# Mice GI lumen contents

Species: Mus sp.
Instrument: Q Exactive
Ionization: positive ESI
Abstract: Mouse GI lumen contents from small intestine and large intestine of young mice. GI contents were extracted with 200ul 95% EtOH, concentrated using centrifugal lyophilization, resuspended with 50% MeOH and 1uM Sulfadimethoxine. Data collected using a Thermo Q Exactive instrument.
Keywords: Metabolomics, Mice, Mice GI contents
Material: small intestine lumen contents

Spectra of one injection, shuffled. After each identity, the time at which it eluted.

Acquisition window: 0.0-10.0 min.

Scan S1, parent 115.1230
72.081;100 [C4H10N+]
73.076;85 [C3H9N2+]
97.076;78
70.065;59 [C4H8N+]
56.050;37 [C3H6N+]
58.066;20 [C3H8N+]
59.061;18 [C2H7N2+]
75.010;17
71.061;16 [C3H7N2+]
55.055;15 [C4H7+]
115.123;15 [precursor]
98.096;14 [C6H12N+]
59.037;14
74.060;12
98.060;10
87.092;9 [C4H11N2+]
77.014;9
98.079;8
85.040;8
60.045;8
67.029;7
75.055;7
Scan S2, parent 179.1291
137.082;100 [C6H9N4+]
95.060;21 [C5H7N2+]
179.129;8 [precursor]
138.086;7
138.103;7 [C7H12N3+]
139.098;7 [C6H11N4+]
136.087;5 [C7H10N3+]
120.056;5 [C6H6N3+]
97.076;5 [C5H9N2+]
116.972;5
68.050;5 [C4H6N+]
110.071;4 [C5H8N3+]
96.055;4 [C4H6N3+]
161.082;4
112.087;4
122.071;3
138.066;3
111.092;3
139.074;3
97.040;3
124.087;3
139.988;2
Scan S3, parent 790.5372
184.073;100 [C5H15NO4P+]
67.054;18 [C5H7+]
95.085;18 [C7H11+]
81.070;17 [C6H9+]
91.054;15 [C7H7+]
185.077;15
93.070;14 [C7H9+]
79.054;14 [C6H7+]
69.070;14 [C5H9+]
83.086;11 [C6H11+]
86.096;10 [C5H12N+]
119.086;9 [C9H11+]
117.070;9 [C9H9+]
121.101;8 [C9H13+]
109.101;8 [C8H13+]
131.086;8 [C10H11+]
105.070;8 [C8H9+]
55.055;7 [C4H7+]
97.101;6 [C7H13+]
107.085;6 [C8H11+]
186.078;5
129.070;5 [C10H9+]
Scan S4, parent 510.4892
264.268;100 [C18H34N+]
236.237;23 [C16H30N+]
89.060;15
265.271;15
85.028;13 [C4H5O2+]
91.892;13
256.263;10 [C16H34NO+]
282.278;9 [C18H36NO+]
283.262;8 [C18H35O2+]
252.269;7 [C17H34N+]
82.065;6 [C5H8N+]
121.101;5 [C9H13+]
237.241;5
133.086;5
253.272;5
57.070;4 [C4H9+]
492.478;4
193.897;4
355.724;4
108.076;4
78.021;4
458.293;3
Scan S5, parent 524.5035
250.253;100 [C17H32N+]
251.256;16
264.269;11 [C18H34N+]
238.252;9 [C16H32N+]
268.263;7 [C17H34NO+]
91.891;5
82.065;4 [C5H8N+]
81.070;2
454.372;2
256.263;2
432.862;2
359.304;2
282.760;2
203.904;2
Scan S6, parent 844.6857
282.279;100 [C18H36NO+]
60.045;63 [C2H6NO+]
264.268;54 [C18H34N+]
300.289;20 [C18H38NO2+]
95.085;17 [C7H11+]
86.060;15 [C4H8NO+]
109.101;12 [C8H13+]
81.070;12 [C6H9+]
283.282;11
265.253;11 [C18H33O+]
83.086;9 [C6H11+]
664.620;9
57.070;9 [C4H9+]
270.279;9 [C17H36NO+]
135.117;7 [C10H15+]
93.070;7 [C7H9+]
85.101;7 [C6H13+]
55.055;7 [C4H7+]
94.129;6
387.474;6
326.132;6
179.992;6
Scan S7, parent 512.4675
85.028;100 [C4H5O2+]
89.060;23
265.271;21
512.467;17 [precursor]
91.892;15
133.086;13
60.081;12 [C3H10N+]
264.269;11 [C18H34N+]
193.892;5
98.913;5
503.007;5
86.032;5
460.736;4
57.898;4
82.102;4
82.964;4
83.085;4
57.070;3
Scan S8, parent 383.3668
383.367;100 [precursor]
147.117;100 [C11H15+]
161.132;84 [C12H17+]
81.070;67 [C6H9+]
109.101;63 [C8H13+]
95.085;61 [C7H11+]
135.117;60 [C10H15+]
175.148;40 [C13H19+]
149.132;38 [C11H17+]
71.086;29 [C5H11+]
123.117;28 [C9H15+]
97.101;28 [C7H13+]
121.101;28 [C9H13+]
133.101;28 [C10H13+]
69.070;25 [C5H9+]
107.085;24 [C8H11+]
57.070;23 [C4H9+]
83.086;23 [C6H11+]
203.180;21 [C15H23+]
189.164;20 [C14H21+]
163.148;19 [C12H19+]
119.086;19 [C9H11+]
Scan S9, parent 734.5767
282.279;100 [C18H36NO+]
60.045;97 [C2H6NO+]
264.268;46 [C18H34N+]
300.289;27 [C18H38NO2+]
554.513;22 [C34H68NO4+]
283.282;18
265.252;15 [C18H33O+]
86.060;11 [C4H8NO+]
252.268;10 [C17H34N+]
81.070;8 [C6H9+]
272.258;8 [C16H34NO2+]
95.085;8 [C7H11+]
265.271;8
69.070;7 [C5H9+]
555.516;6
90.055;6 [C3H8NO2+]
270.279;6 [C17H36NO+]
83.086;5 [C6H11+]
93.070;5 [C7H9+]
57.070;5 [C4H9+]
107.086;5 [C8H11+]
536.505;4 [C34H66NO3+]
Scan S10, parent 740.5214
313.273;100 [C19H37O3+]
95.085;55 [C7H11+]
81.070;48 [C6H9+]
57.070;45 [C4H9+]
71.086;37 [C5H11+]
91.054;36 [C7H7+]
119.086;30 [C9H11+]
67.054;29 [C5H7+]
79.054;20 [C6H7+]
83.086;19 [C6H11+]
85.101;19 [C6H13+]
109.101;18 [C8H13+]
69.070;18 [C5H9+]
105.070;18 [C8H9+]
131.086;18 [C10H11+]
93.070;18 [C7H9+]
133.101;17 [C10H13+]
55.055;15 [C4H7+]
314.276;14
123.117;14 [C9H15+]
599.501;12
203.180;11 [C15H23+]
Scan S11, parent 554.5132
264.268;100 [C18H34N+]
252.268;21 [C17H34N+]
265.272;19
282.279;8 [C18H36NO+]
60.045;5 [C2H6NO+]
82.065;5 [C5H8N+]
518.493;5 [C34H64NO2+]
56.050;5 [C3H6N+]
253.272;4
506.494;3
95.086;3
67.054;3
69.070;2
109.101;2
175.912;2
Scan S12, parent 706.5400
184.073;100 [C5H15NO4P+]
91.054;12 [C7H7+]
67.054;11 [C5H7+]
86.096;10 [C5H12N+]
95.086;10 [C7H11+]
93.070;9 [C7H9+]
79.054;9 [C6H7+]
119.086;8 [C9H11+]
105.070;8 [C8H9+]
81.070;8 [C6H9+]
125.000;8 [C2H6O4P+]
131.086;8 [C10H11+]
185.077;7
107.086;7 [C8H11+]
133.101;6 [C10H13+]
145.101;6 [C11H13+]
121.101;6 [C9H13+]
385.273;5
203.179;5 [C15H23+]
147.117;5 [C11H15+]
129.070;4 [C10H9+]
171.117;4 [C13H15+]

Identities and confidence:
S1 (115.1230): Likely formula C6H14N2 ([M+H]+, ion C6H15N2+). (p = 0.95). tR 7.7 min.
S2 (179.1291): Ion formula C9H15N4+; adduct and structure open. tR 7.4 min.
S3 (790.5372): Ion formula C45H77NO8P+; adduct and structure open. Likely class: Glycerophospholipids. tR 7.1 min.
S4 (510.4892): [M+H]+ of Cer 18:1;O2/14:0, C32H63NO3 (rule-based lipid annotation). tR 7.0 min.
S5 (524.5035): Likely formula C33H65NO3 ([M+H]+, ion C33H66NO3+). Likely class: Sphingolipids. tR 7.6 min.
S6 (844.6857): Likely formula C48H93NO10 ([M+H]+, ion C48H94NO10+). (p = 0.93). tR 7.9 min.
S7 (512.4675): Ion formula C31H62NO4+; adduct and structure open. Likely class: Fatty Acyls. (p = 0.99). tR 6.9 min.
S8 (383.3668): Ion formula C28H47+; adduct and structure open. Likely class: Steroids and steroid derivatives. tR 8.0 min.
S9 (734.5767): Likely formula C40H79NO10 ([M+H]+, ion C40H80NO10+). (p = 0.99). tR 7.7 min.
S10 (740.5214): Ion formula C41H75NO8P+; adduct and structure open. Likely class: Glycerophospholipids. (p = 1.00). tR 7.5 min.
S11 (554.5132): Likely formula C34H67NO4 ([M+H]+, ion C34H68NO4+). (p = 0.97). tR 7.6 min.
S12 (706.5400): Lipid: PC 30:0 (C38H76NO8P, [M+H]+). tR 6.9 min.
